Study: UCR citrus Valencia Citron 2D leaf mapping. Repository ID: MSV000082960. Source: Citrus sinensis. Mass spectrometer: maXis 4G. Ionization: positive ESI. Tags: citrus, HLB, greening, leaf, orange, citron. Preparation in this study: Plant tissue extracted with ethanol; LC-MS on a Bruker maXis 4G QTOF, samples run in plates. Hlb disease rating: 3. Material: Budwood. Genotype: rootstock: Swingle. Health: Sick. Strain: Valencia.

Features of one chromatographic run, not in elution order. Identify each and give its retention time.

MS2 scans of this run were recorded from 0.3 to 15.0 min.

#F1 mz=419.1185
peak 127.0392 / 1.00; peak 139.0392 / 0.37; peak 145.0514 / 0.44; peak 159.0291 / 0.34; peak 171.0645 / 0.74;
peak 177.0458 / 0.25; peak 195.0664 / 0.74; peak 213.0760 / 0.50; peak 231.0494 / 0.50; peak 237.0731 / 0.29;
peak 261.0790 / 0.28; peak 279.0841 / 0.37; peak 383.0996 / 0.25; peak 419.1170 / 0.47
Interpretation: Likely formula C17H22O12 ([M+H]+, ion C17H23O12+). Class: Organooxygen compounds. RT 1.4 min.
Structure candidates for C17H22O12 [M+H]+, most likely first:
- 0.10 COc1cc(OC2OC(COC(=O)CC(=O)O)C(O)C(O)C2O)cc(OC)c1O (in silico)
- 0.03 COc1cc(OC2OC(COC(=O)CC(=O)O)C(O)C(O)C2O)cc(O)c1OC (in silico)
- 0.87 other
Peaks:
- 127.0392 C6H7O3+
- 139.0392 C7H7O3+
- 159.0291 C6H7O5+
- 171.0645 C8H11O4+
- 195.0664 C10H11O4+
- 213.0760 C10H13O5+
- 231.0494 C9H11O7+
- 261.0790 C7H17O10+
- 279.0841 C14H15O6+
- 383.0996 C17H19O10+
- 419.1170 C17H23O12+ (precursor)

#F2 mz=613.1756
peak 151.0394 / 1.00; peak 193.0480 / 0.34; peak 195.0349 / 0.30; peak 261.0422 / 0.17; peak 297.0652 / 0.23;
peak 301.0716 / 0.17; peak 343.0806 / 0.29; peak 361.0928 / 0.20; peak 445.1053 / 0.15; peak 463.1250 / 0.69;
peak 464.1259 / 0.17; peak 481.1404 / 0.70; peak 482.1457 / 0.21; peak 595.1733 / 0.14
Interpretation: Likely formula C27H32O16 ([M+H]+, ion C27H33O16+). RT 1.9 min.
Peaks:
- 151.0394 C8H7O3+
- 193.0480 C10H9O4+
- 301.0716 C16H13O6+
- 343.0806 C18H15O7+
- 361.0928 C18H17O8+

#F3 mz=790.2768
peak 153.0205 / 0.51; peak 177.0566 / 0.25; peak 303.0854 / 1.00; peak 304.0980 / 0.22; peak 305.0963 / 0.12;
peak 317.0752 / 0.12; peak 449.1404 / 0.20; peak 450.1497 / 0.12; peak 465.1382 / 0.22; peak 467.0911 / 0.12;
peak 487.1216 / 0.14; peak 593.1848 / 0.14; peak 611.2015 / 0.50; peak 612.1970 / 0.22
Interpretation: Ion formula C34H48NO20+; adduct and structure open. Class: Flavonoids. RT 2.2 min.
Peaks:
- 303.0854 C16H15O6+
- 304.0980 C19H14NO3+
- 305.0963 C23H13O+
- 449.1404 C22H25O10+
- 465.1382 C22H25O11+
- 593.1848 C28H33O14+

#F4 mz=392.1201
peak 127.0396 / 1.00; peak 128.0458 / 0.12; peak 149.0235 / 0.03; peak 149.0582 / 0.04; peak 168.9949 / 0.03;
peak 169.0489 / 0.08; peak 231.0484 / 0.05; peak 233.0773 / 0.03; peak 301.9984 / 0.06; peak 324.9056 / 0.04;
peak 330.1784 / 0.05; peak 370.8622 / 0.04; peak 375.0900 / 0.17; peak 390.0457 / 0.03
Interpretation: Likely formula C15H18O11 ([M+NH4]+, ion C15H22NO11+). RT 0.8 min.
Structure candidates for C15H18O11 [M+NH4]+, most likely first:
- 0.18 O=C(O)CC(=O)OCC1OC(Oc2cc(O)cc(O)c2)C(O)C(O)C1O (in silico)
- 0.82 other
Peaks:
- 127.0396 C6H7O3+
- 169.0489 C8H9O4+
- 231.0484 C9H11O7+
- 375.0900 C15H19O11+

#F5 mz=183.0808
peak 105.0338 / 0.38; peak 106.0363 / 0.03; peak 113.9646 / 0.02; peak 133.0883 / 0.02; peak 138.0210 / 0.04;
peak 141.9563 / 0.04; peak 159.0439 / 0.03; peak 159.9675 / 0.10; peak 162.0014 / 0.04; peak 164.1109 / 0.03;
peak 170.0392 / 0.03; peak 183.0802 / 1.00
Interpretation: [M+H]+ of C13H10O: Benzophenone, O=C(c1ccccc1)c1ccccc1. Class: Benzene and substituted derivatives. RT 5.6 min.
Structure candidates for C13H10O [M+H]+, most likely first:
- 0.90 Benzophenone, O=C(c1ccccc1)c1ccccc1
- 0.10 other
Peaks:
- 105.0338 C7H5O+ benzoyl
- 183.0802 C13H11O+ (precursor)

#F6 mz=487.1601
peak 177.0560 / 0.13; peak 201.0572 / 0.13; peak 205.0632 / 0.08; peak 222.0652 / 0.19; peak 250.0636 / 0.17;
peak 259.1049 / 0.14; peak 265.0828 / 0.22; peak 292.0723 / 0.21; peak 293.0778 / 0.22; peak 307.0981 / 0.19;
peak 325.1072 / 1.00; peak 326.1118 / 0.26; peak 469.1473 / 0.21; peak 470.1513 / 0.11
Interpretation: Ion formula C25H27O10+; adduct and structure open. RT 3.5 min.
Peaks:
- 177.0560 C10H9O3+
- 205.0632 C15H9O+
- 293.0778 C18H13O4+
- 307.0981 C19H15O4+
- 325.1072 C19H17O5+
- 469.1473 C25H25O9+

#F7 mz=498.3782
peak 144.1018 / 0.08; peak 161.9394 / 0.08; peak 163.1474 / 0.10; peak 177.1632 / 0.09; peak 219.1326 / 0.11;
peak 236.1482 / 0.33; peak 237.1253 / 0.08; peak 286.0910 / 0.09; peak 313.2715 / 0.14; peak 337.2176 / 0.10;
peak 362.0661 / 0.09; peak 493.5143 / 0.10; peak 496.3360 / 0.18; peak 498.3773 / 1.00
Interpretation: Fragments are those of a lyso-DGTS or lyso-DGTA betaine lipid. Mass fits LDGTS 18:2, C28H51NO6, as [M+H]+. Double-bond position and branching are not determined. RT 7.3 min.
Peaks:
- 144.1018 C7H14NO2+
- 163.1474 C12H19+
- 177.1632 C13H21+
- 236.1482 C10H22NO5+
- 237.1253 C17H17O+
- 313.2715 C19H37O3+
- 498.3773 C28H52NO6+ (precursor)

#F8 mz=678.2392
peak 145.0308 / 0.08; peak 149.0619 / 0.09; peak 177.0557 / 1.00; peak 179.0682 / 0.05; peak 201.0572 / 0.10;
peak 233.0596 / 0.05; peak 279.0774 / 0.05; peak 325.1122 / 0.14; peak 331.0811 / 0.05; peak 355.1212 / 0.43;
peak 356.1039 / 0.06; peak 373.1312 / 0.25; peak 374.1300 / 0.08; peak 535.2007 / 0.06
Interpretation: Ion formula C32H40NO15+; adduct and structure open. RT 2.6 min.
Peaks:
- 177.0557 C10H9O3+
- 233.0596 C16H9O2+
- 325.1122 C12H21O10+
- 331.0811 C17H15O7+
- 355.1212 C13H23O11+
- 374.1300 C12H24NO12+

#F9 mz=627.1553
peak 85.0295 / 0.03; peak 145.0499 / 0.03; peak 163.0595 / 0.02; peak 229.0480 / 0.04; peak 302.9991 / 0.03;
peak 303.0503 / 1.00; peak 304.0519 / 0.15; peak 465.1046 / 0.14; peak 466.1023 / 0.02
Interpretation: Quercetin 3-O-sophoroside, O=c1c(OC2OC(CO)C(O)C(O)C2OC2OC(CO)C(O)C(O)C2O)c(-c2ccc(O)c(O)c2)oc2cc(O)cc(O)c12 or a close isomer (C27H30O17, [M+H]+). Class: Flavonoids. RT 2.0 min.
Structure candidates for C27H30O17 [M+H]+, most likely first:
- 0.24 q-Gal-glu, O=c1c(OC2OC(CO)C(O)C(O)C2O)c(-c2ccc(O)c(O)c2)oc2cc(OC3OC(CO)C(O)C(O)C3O)cc(O)c12
- 0.07 Quercetin 3-gentiobioside, O=c1c(OC2OC(COC3OC(CO)C(O)C(O)C3O)C(O)C(O)C2O)c(-c2ccc(O)c(O)c2)oc2cc(O)cc(O)c12
- 0.07 Quercetin 3-O-sophoroside, O=c1c(OC2OC(CO)C(O)C(O)C2OC2OC(CO)C(O)C(O)C2O)c(-c2ccc(O)c(O)c2)oc2cc(O)cc(O)c12
- 0.04 Quercetin-3,4'-O-di-beta-glucoside, O=c1c(OC2OC(CO)C(O)C(O)C2O)c(-c2ccc(OC3OC(CO)C(O)C(O)C3O)c(O)c2)oc2cc(O)cc(O)c12
- 0.04 Quercetin 3-beta-laminaribioside, O=c1c(OC2OC(CO)C(O)C(OC3OC(CO)C(O)C(O)C3O)C2O)c(-c2ccc(O)c(O)c2)oc2cc(O)cc(O)c12
- 0.54 other
Peaks:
- 303.0503 C15H11O7+
- 465.1046 C21H21O12+

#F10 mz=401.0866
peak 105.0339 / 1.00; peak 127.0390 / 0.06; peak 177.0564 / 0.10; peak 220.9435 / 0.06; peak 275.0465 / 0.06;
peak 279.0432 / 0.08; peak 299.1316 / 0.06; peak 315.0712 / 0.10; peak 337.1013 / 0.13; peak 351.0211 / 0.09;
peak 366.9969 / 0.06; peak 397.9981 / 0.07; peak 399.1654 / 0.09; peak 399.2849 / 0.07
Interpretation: Ion formula C20H17O9+; adduct and structure open. Another ion of the same compound would help confirm this. RT 3.2 min.
Peaks:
- 105.0339 C7H5O+
- 127.0390 C6H7O3+

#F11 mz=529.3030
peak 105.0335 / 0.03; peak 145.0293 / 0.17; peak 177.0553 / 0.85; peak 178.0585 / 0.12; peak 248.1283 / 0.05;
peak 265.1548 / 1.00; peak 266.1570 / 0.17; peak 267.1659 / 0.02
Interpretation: Ion formula C28H41N4O6+; adduct and structure open. Class: Cinnamic acids and derivatives. RT 1.5 min.
Peaks:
- 145.0293 C9H5O2+
- 177.0553 C10H9O3+
- 248.1283 C14H18NO3+
- 265.1548 C14H21N2O3+

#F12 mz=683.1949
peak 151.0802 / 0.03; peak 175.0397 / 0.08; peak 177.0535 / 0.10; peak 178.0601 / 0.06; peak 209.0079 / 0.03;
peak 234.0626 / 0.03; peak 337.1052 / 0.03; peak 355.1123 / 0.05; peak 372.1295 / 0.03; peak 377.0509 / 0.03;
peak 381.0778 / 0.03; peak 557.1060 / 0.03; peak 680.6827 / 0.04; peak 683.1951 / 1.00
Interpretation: Ion formula C32H36NaO15+; adduct and structure open. Another ion of the same compound would help confirm this. RT 2.6 min.
Peaks:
- 175.0397 C10H7O3+
- 209.0079 C9H5O6+
- 683.1951 C32H36NaO15+ (precursor)

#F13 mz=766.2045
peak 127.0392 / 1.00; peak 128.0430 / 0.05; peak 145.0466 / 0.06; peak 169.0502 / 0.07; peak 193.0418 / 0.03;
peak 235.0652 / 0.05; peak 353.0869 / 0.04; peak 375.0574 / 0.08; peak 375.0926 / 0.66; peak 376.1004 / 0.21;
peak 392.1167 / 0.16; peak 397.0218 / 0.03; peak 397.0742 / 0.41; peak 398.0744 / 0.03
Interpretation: Likely formula C15H18O11 ([2M+NH4]+, ion C30H40NO22+). Another ion of the same compound would help confirm this. RT 1.1 min.
Peaks:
- 127.0392 C6H7O3+
- 169.0502 C8H9O4+
- 375.0574 C14H15O12+
- 375.0926 C15H19O11+
- 376.1004 C18H18NO8+
- 392.1167 C15H22NO11+
- 397.0742 C17H17O11+
